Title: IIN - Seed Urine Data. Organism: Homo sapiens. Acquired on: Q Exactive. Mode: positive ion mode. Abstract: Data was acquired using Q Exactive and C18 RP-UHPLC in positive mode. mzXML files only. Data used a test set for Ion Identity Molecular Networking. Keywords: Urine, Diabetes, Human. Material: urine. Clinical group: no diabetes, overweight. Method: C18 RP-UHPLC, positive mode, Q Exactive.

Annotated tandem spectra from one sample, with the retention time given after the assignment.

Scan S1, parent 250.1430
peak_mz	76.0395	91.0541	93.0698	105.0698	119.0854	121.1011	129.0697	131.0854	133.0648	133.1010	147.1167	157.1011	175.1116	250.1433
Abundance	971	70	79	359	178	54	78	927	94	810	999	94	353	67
assignment	C2H6NO2+	C7H7+	C7H9+	C8H9+	C9H11+	C9H13+	C10H9+	C10H11+	C9H9O+	C10H13+	C11H15+	C12H13+ loss of C2H7NO3	C12H15O+ loss of C2H5NO2	precursor
Annotation: The ion is C14H20NO3+. Confidence 1.00. RT = 4.3 min

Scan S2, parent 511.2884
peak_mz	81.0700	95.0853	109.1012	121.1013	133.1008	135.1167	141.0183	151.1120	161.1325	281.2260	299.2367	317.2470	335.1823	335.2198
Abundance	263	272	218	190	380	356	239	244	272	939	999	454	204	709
assignment	C6H9+	C7H11+	C8H13+	C9H13+	C10H13+	C10H15+	C6H5O4+	C10H15O+	C12H17+	C21H29+	C21H31O+	C21H33O2+	-	-
Annotation: Likely formula C27H42O9 ([M+H]+, ion C27H43O9+). Confidence 0.96. RT = 4.1 min

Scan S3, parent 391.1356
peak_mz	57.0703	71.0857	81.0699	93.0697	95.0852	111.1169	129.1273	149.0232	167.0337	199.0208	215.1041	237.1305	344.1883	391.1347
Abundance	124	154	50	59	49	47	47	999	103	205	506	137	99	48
assignment	C4H9+	C5H11+	C6H9+	C7H9+	C7H11+	C8H15+	C8H17O+	C8H5O3+	C8H7O4+	C6H8NaO6+	C12H16NaO2+	-	-	precursor
Annotation: Likely formula C18H24O8 ([M+Na]+, ion C18H24NaO8+). Class: Organooxygen compounds. Confidence 0.95. RT = 4.3 min

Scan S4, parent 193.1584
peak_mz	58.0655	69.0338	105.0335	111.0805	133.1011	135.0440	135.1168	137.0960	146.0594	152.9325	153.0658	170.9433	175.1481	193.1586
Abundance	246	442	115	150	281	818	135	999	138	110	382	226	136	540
assignment	-	C4H5O+	-	C7H11O+ loss of C6H10	C10H13+ loss of C3H8O	-	C10H15+ loss of C3H6O	C9H13O+ loss of C4H8	-	-	-	-	C13H19+ loss of H2O	precursor
Annotation: Likely formula C13H20O ([M+H]+, ion C13H21O+). Confidence 0.94. RT = 5.1 min.
Candidates for C13H20O [M+H]+, with the chance of each: 13% Damascone, CC=CC(=O)C1=C(C)CCCC1(C)C; 8% Ionone, CC(=O)C=CC1C(C)=CCCC1(C)C; 79% not listed

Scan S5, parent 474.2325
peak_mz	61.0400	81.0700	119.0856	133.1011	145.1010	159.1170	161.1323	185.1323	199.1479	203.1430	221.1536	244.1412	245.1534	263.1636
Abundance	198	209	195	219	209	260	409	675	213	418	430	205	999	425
assignment	-	C6H9+	C9H11+	C10H13+	C11H13+	C12H15+	C12H17+	C14H17+	C15H19+	C14H19O+	C14H21O2+	-	C16H21O2+	C16H23O3+
Annotation: Likely formula C22H32O10 ([M+NH4]+, ion C22H36NO10+). Confidence 0.93. RT = 4.1 min

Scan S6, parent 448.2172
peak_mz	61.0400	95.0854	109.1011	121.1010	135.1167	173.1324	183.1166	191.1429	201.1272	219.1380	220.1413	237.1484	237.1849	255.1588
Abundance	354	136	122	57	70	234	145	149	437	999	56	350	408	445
assignment	-	C7H11+	C8H13+	C9H13+	C10H15+	C13H17+	C14H15+	C13H19O+	C14H17O+	C14H19O2+	-	C14H21O3+	C15H25O2+	C14H23O4+
Annotation: Likely formula C20H30O10 ([M+NH4]+, ion C20H34NO10+). Confidence 0.92. RT = 4.1 min

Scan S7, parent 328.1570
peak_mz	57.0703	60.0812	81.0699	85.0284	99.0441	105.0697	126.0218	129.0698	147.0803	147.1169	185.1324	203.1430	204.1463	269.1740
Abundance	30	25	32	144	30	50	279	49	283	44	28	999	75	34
assignment	-	-	-	C4H5O2+	-	C8H9+	C2H8NO3S+	C10H9+	C10H11O+	C11H15+	-	C14H19O+	-	-
Annotation: Best ion formula, uncertain: C16H26NO4S+. Confidence 0.87. RT = 4.3 min

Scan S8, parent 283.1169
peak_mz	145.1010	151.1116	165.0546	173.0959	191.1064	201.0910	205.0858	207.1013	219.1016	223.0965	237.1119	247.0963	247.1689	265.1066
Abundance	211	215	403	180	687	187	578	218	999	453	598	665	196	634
assignment	C11H13+	C10H15O+	C9H9O3+	C12H13O+	C12H15O2+ loss of C2H4O4	C13H13O2+ loss of CH6O4	C12H13O3+ loss of C2H6O3	C12H15O3+ loss of C2H4O3	C13H15O3+ loss of CH2O2 + H2O	C12H15O4+ loss of C2H4O2	C13H17O4+ loss of CH2O2	C14H15O4+ loss of 2 H2O	-	C14H17O5+ loss of H2O
Annotation: Likely formula C14H18O6 ([M+H]+, ion C14H19O6+). Confidence 0.93. RT = 3.9 min

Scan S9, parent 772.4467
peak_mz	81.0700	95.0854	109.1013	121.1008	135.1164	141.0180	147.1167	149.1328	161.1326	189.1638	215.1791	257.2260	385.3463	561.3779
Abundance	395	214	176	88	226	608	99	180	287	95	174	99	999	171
assignment	C6H9+	C7H11+	C8H13+	C9H13+	C10H15+	C6H5O4+	C11H15+	C11H17+	C12H17+	C14H21+	C16H23+	C19H29+	C27H45O+	C33H53O7+
Annotation: Likely formula C39H62O14 ([M+NH4]+, ion C39H66NO14+). Confidence 0.92. RT = 5.1 min

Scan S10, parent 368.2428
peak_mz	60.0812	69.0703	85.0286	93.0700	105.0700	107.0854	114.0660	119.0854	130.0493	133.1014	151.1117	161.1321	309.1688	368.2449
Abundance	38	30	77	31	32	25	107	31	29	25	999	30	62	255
assignment	-	-	C4H5O2+	-	-	-	-	-	-	-	C10H15O+	-	C17H25O5+ loss of C3H9N	precursor
Annotation: The ion is C20H34NO5+. Confidence 0.98. RT = 4.7 min

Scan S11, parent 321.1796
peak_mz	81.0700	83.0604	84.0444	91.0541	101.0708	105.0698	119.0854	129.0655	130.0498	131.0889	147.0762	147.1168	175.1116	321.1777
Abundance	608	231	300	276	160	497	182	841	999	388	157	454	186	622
assignment	C6H9+	C4H7N2+	C4H6NO+	C7H7+	C4H9N2O+	C8H9+	C9H11+	C5H9N2O2+	C5H8NO3+	-	C5H11N2O3+	C11H15+	C12H15O+	precursor
Annotation: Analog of FA 10:3 amide of glutamine; mass difference +26.0157, +C2H2. Likely C17H24N2O4, observed as [M+H]+. The formula is firmer than the structure. RT = 4.2 min

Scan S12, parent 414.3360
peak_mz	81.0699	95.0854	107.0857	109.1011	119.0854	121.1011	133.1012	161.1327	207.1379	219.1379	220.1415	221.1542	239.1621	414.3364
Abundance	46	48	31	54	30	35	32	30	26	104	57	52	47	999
assignment	C6H9+	C7H11+	C8H11+	C8H13+	C9H11+	C9H13+	C10H13+	C12H17+	C13H19O2+	C14H19O2+	-	C14H21O2+	-	precursor
Annotation: The ion is C27H44NO2+. Confidence 0.97. RT = 4.2 min

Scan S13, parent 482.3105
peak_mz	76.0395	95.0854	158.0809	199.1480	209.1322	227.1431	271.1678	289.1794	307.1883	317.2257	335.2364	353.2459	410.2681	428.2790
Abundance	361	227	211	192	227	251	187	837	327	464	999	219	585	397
assignment	C2H6NO2+	C7H11+	C7H12NO3+	C15H19+	C16H17+	C16H19O+	-	C18H25O3+	-	C24H29+	C24H31O+	C24H33O2+	C26H36NO3+ loss of H8O4	C26H38NO4+ loss of 3 H2O
Annotation: Likely formula C26H43NO7 ([M+H]+, ion C26H44NO7+). Class: Steroids and steroid derivatives. Confidence 0.92. RT = 4.0 min

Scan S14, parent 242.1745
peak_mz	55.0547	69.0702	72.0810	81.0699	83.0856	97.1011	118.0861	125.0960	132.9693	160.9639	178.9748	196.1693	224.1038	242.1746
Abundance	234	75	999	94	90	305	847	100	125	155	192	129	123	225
assignment	C4H7+	C5H9+	C4H10N+	C6H9+	C6H11+	C7H13+	C5H12NO2+	C8H13O+	-	-	-	C12H22NO+ loss of CH2O2	-	precursor
Annotation: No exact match. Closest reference: 3-hydroxylauroyl valine, CCCCCCCCCC(O)CC(=O)NC(C(=O)O)C(C)C ([M+H-H2O]+ 298.2377), shifted by -56.0626 (-C4H8). Ion formula C13H24NO3+. Treat the relationship as a lead only. RT = 4.5 min

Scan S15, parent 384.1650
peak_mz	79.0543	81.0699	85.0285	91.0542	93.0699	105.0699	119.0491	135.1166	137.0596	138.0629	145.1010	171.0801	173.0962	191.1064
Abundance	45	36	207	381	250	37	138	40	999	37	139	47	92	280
assignment	C6H7+	-	C4H5O2+	C7H7+	C7H9+	-	C8H7O+	-	C8H9O2+	-	C11H13+	C12H11O+	C12H13O+	C12H15O2+
Annotation: Likely formula C18H22O8 ([M+NH4]+, ion C18H26NO8+). Confidence 0.93. RT = 4.1 min

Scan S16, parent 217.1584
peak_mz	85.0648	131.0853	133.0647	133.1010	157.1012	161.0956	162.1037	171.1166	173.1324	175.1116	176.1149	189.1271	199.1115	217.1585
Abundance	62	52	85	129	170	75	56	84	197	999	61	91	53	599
assignment	C5H9O+	C10H11+ loss of C5H10O	C9H9O+ loss of C6H12	C10H13+ loss of C5H8O	C12H13+ loss of C3H8O	C11H13O+ loss of C4H8	-	C13H15+ loss of C2H6O	C13H17+ loss of C2H4O	C12H15O+ loss of C3H6	-	C13H17O+ loss of C2H4	-	precursor
Annotation: The ion is C15H21O+. Confidence 1.00. RT = 4.2 min

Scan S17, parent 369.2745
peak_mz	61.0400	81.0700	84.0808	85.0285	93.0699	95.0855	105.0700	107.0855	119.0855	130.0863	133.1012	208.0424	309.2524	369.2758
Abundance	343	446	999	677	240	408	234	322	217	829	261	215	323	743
assignment	-	C6H9+	C5H10N+	C4H5O2+	C7H9+	C7H11+	C8H9+	C8H11+	C9H11+	C6H12NO2+	C10H13+	-	C18H33N2O2+ loss of C2H4O2	precursor
Annotation: The ion is C20H37N2O4+. Confidence 0.98. RT = 4.0 min

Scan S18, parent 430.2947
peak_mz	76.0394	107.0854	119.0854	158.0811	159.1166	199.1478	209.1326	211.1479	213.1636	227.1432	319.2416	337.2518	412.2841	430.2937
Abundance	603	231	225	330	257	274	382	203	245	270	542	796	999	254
assignment	C2H6NO2+	C8H11+	C9H11+	C7H12NO3+ (*C(C)CCC(O)=NCC(=O)O)	C12H15+	C15H19+	C16H17+	C16H19+	C16H21+	C16H19O+	C24H31+	C24H33O+ loss of C2H7NO3	C26H38NO3+ loss of H2O	precursor
Annotation: glycocholic acid, C26H43NO6, [M+H-2H2O]+, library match (level 2). SMILES CC(CCC(O)=NCC(=O)O)C1CCC2C3C(O)CC4CC(O)CCC4(C)C3CC(O)C12C. RT = 4.5 min

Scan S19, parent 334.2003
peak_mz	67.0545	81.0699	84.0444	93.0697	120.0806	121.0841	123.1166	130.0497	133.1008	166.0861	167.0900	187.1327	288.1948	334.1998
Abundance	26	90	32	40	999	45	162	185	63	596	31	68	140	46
assignment	-	C6H9+	-	C7H9+	C8H10N+	-	C9H15+	C5H8NO3+	C10H13+	C9H12NO2+	-	C10H19O3+	C18H26NO2+ loss of CH2O2	precursor
Annotation: Likely formula C19H27NO4 ([M+H]+, ion C19H28NO4+). Class: Carboxylic acids and derivatives. Confidence 0.97. RT = 4.5 min.
Candidates for C19H27NO4 [M+H]+, with the chance of each: 19% CC(=O)CCCCCCCC(=O)NC(Cc1ccccc1)C(=O)O (in silico); 81% not listed

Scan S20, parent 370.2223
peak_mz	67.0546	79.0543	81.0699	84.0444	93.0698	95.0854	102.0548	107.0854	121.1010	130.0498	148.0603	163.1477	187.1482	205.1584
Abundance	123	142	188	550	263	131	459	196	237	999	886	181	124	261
assignment	C5H7+	C6H7+	C6H9+	C4H6NO+	C7H9+	C7H11+	C4H8NO2+	C8H11+	C9H13+	C5H8NO3+	C5H10NO4+	-	C14H19+	C14H21O+
Annotation: Level 3: related to the [M+H]+ ion of 3-hydroxytetradecanoyl glutamic acid, CCCCCCCCCCCC(O)CC(=O)NC(CCC(=O)O)C(=O)O, with -H4 (-4.0313 Da). Ion C19H32NO6+, neutral C19H31NO6. Likely change: four fewer hydrogens (two more double bonds or rings). The formula is firmer than the structure. RT = 5.0 min

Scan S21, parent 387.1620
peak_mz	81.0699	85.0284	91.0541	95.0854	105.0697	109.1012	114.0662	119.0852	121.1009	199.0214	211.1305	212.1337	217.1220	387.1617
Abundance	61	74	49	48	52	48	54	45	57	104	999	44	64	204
assignment	C6H9+	C4H5O2+	C7H7+	C7H11+	C8H9+	C8H13+	-	C9H11+	C9H13+	C6H8NaO6+	C10H20NaO3+	-	C14H17O2+	precursor
Annotation: Likely formula C16H28O9 ([M+Na]+, ion C16H28NaO9+). Confidence 0.94. RT = 4.0 min

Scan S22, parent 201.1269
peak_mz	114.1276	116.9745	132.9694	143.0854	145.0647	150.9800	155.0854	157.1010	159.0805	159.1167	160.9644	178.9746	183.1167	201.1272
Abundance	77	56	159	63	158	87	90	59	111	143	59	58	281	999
assignment	-	-	-	C11H11+ loss of C3H6O	C10H9O+ loss of C4H8	-	C12H11+ loss of C2H6O	C12H13+ loss of C2H4O	C11H11O+ loss of C3H6	C12H15+ loss of C2H2O	-	-	C14H15+ loss of H2O	precursor
Annotation: The ion is C14H17O+. This ion alone may not settle the call. Confidence 0.93. RT = 4.1 min

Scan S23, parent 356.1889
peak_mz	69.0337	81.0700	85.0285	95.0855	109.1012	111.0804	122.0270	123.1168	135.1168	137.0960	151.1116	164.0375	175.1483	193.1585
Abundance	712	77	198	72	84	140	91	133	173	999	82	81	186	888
assignment	C4H5O+	C6H9+	C4H5O2+	C7H11+	C8H13+	C7H11O+	C3H8NO2S+	C9H15+	C10H15+	C9H13O+	C10H15O+	C5H10NO3S+	C13H19+	C13H21O+
Annotation: Formula only (level 4): C18H29NO4S, [M+H]+. RT = 5.0 min

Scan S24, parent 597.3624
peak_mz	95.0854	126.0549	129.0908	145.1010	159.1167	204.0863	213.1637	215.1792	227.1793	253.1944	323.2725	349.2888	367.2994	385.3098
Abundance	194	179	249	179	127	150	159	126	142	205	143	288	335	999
assignment	C7H11+	-	C7H13O2+	C11H13+	C12H15+	-	C16H21+	C16H23+	C17H23+	C19H25+	C24H35+	-	C26H39O+	C26H41O2+
Annotation: The ion is C32H53O10+. Class: Steroids and steroid derivatives. Confidence 1.00. RT = 4.5 min

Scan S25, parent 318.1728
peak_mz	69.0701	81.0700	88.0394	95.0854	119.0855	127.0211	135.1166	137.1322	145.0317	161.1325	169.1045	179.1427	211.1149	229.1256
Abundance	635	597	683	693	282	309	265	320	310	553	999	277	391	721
assignment	C5H9+	C6H9+	C3H6NO2+	C7H11+	C9H11+	C6H7OS+	C10H15+	C10H17+	C6H9O2S+	C12H17+	C10H17S+	C12H19O+	C12H19OS+	C12H21O2S+ loss of C3H7NO2
Annotation: Likely formula C15H27NO4S ([M+H]+, ion C15H28NO4S+). Class: Carboxylic acids and derivatives. Confidence 0.75. RT = 4.3 min.
Candidates for C15H27NO4S [M+H]+, with the chance of each: 5% CCCCCCC=CCC(CC(=O)O)SCC(N)C(=O)O (in silico); 5% CCCCCCCC1CC(SCC(N)C(=O)O)CC(=O)O1 (in silico); 90% not listed

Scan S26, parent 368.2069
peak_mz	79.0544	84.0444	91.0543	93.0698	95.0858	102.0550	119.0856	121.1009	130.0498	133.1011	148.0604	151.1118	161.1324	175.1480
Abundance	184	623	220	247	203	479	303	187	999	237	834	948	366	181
assignment	C6H7+	C4H6NO+	C7H7+	C7H9+	C7H11+	C4H8NO2+	C9H11+	C9H13+	C5H8NO3+	C10H13+	C5H10NO4+	C10H15O+	C12H17+	C13H19+
Annotation: Likely formula C19H29NO6 ([M+H]+, ion C19H30NO6+). Class: Carboxylic acids and derivatives. Confidence 0.82. RT = 4.7 min

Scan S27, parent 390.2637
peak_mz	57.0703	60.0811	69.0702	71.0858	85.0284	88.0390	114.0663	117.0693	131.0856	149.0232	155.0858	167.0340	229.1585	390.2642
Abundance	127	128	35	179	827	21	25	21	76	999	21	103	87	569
assignment	C4H9+	C3H10N+	-	C5H11+	C4H5O2+	-	-	-	C10H11+	C8H5O3+	-	C8H7O4+	C16H21O+	precursor
Annotation: The ion is C23H36NO4+. Confidence 0.99. RT = 5.1 min
